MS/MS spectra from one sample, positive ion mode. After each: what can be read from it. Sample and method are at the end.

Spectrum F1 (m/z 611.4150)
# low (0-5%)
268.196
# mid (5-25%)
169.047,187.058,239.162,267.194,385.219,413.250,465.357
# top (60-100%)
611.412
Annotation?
Likely formula C32H60O9 ([M+Na]+, ion C32H60NaO9+). Estimated probability 0.97. tR 17.1 min.
Structure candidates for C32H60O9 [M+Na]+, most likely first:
  CCCCCCCCCCCC(CC(=O)OC(CCCCCCCCC)CC(=O)O)OC1OC(C)C(O)C(O)C1O: 0.48
  CCCCCCCCCCCC(CC(=O)O)OC(=O)CC(CCCCCCCCC)OC1OC(C)C(O)C(O)C1O (in silico): 0.09
  something else: 0.43
Peak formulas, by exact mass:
  169.047 C6H10NaO4+
  187.058 C6H12NaO5+
  239.162 C12H24NaO3+
  465.357 C26H50NaO5+ loss of C6H10O4
  611.412 precursor

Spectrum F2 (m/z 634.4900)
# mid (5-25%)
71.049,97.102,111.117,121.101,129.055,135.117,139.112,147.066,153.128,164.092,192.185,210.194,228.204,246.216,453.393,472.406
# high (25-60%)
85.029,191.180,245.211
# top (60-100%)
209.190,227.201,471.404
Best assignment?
Likely formula C34H64O9 ([M+NH4]+, ion C34H68NO9+). Class: Fatty Acyls. Estimated probability 0.99. tR 18.3 min.
Structure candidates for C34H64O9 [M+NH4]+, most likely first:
  CCCCCCCCCCCC(CC(=O)O)OC(=O)CC(CCCCCCCCCCC)OC1OC(C)C(O)C(O)C1O: 0.48
  something else: 0.52
Peak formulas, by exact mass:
  71.049 C4H7O+
  85.029 C4H5O2+
  97.102 C7H13+
  111.117 C8H15+
  121.101 C9H13+
  129.055 C6H9O3+
  135.117 C10H15+
  139.112 C9H15O+
  147.066 C6H11O4+
  153.128 C10H17O+
  164.092 C6H14NO4+
  191.180 C14H23+
  209.190 C14H25O+
  227.201 C14H27O2+
  245.211 C14H29O3+
  453.393 C28H53O4+ loss of C6H15NO5
  471.404 C28H55O5+ loss of C6H13NO4

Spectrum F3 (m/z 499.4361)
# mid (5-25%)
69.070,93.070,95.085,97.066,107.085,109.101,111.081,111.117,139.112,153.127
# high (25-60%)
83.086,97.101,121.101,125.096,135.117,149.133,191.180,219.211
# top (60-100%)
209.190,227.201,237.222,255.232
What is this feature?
Ion formula C30H59O5+; adduct and structure open. Class: Fatty Acyls. Estimated probability 0.96. tR 18.6 min.
Peak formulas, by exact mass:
  69.070 C5H9+
  83.086 C6H11+
  93.070 C7H9+
  95.085 C7H11+
  97.066 C6H9O+
  97.101 C7H13+
  107.085 C8H11+
  109.101 C8H13+
  111.081 C7H11O+
  111.117 C8H15+
  121.101 C9H13+
  125.096 C8H13O+
  135.117 C10H15+
  139.112 C9H15O+
  149.133 C11H17+
  153.127 C10H17O+
  191.180 C14H23+
  209.190 C14H25O+
  219.211 C16H27+
  227.201 C14H27O2+
  237.222 C16H29O+
  255.232 C16H31O2+

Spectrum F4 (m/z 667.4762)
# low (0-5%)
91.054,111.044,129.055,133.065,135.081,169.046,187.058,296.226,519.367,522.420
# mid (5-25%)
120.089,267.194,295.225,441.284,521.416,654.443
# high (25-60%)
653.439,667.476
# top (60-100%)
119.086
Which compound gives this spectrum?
Likely formula C36H68O9 ([M+Na]+, ion C36H68NaO9+). Estimated probability 0.98. tR 19.4 min.
Structure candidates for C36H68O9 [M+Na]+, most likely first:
  CCCCCCCCCCCCCC(CC(=O)OC(CCCCCCCCCCC)CC(=O)O)OC1OC(C)C(O)C(O)C1O (in silico): 0.14
  CCCCCCCCCCCCCCCC(=O)OCC(COC1OC(C)C(O)C(O)C1O)OC(=O)CCCCCCCCCC: 0.05
  CCCCCCCCCCCCCC(CC(=O)O)OC(=O)CC(CCCCCCCCCCC)OC1OC(C)C(O)C(O)C1O (in silico): 0.04
  something else: 0.77
Peak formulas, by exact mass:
  111.044 C6H7O2+
  119.086 C9H11+
  129.055 C6H9O3+
  521.416 C30H58NaO5+ loss of C6H10O4
  667.476 precursor

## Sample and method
Source: Burkholderia
MS platform: impact
This injection: time: 24 h; medium: LB; extract: ethyl acetate; strain: Burkholderia multivorans CF-1
Project: Burkholderia trimethoprim LB
